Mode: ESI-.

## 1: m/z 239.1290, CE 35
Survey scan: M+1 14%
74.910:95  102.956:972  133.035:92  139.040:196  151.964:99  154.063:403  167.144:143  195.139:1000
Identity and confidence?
Composition C13H19O4-; not identified further. (p = 0.96). Elutes at 9.6 min.
Peak formulas, by exact mass: 139.040 C7H7O3-; 154.063 C8H10O3-•; 167.144 C11H19O-; 195.139 C12H19O2-
Structure candidates for C13H20O4 [M-H]-, most likely first: CC(C)CC(=O)C1=C(O)C(CC(C)C)OC1=O 0.10; none of these 0.90

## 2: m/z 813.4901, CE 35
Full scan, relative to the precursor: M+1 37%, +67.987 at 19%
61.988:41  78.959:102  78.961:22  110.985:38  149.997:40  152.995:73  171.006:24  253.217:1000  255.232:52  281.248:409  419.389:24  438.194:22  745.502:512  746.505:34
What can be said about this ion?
Ion formula probably C41H75NaO12P-. Elutes at 10.2 min.
Peak formulas, by exact mass: 78.959 O3P-; 253.217 C16H29O2-; 255.232 C16H31O2-; 281.248 C18H33O2-; 745.502 C40H74O10P-

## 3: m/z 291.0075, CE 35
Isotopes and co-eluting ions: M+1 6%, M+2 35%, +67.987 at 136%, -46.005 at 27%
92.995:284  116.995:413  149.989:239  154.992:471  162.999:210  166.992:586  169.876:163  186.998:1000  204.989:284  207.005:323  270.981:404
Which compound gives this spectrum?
No confident match or formula. Elutes at 9.3 min.

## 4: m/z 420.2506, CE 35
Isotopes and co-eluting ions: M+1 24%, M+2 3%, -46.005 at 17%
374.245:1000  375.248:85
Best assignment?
Composition C22H34N3O5-; not identified further. Likely class: Benzene and substituted derivatives. (p = 0.96). Elutes at 9.4 min.
Peak formulas, by exact mass: 374.245 C21H32N3O3-

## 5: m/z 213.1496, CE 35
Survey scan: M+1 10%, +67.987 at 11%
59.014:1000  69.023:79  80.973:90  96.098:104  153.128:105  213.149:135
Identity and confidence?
Composition C12H21O3-; not identified further. (p = 0.98). Elutes at 9.8 min.
Peak formulas, by exact mass: 59.014 C2H3O2-; 153.128 C10H17O-; 213.149 C12H21O3- (precursor)

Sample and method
Organism or sample type: Vibrio cholerae
Acquired on: Thermo Fusion Orbitrap
This injection: strain: N16961 background; material: bacterial cells; method: rp neg; sample source: Bacterial origin; factor: mutanat
Dataset: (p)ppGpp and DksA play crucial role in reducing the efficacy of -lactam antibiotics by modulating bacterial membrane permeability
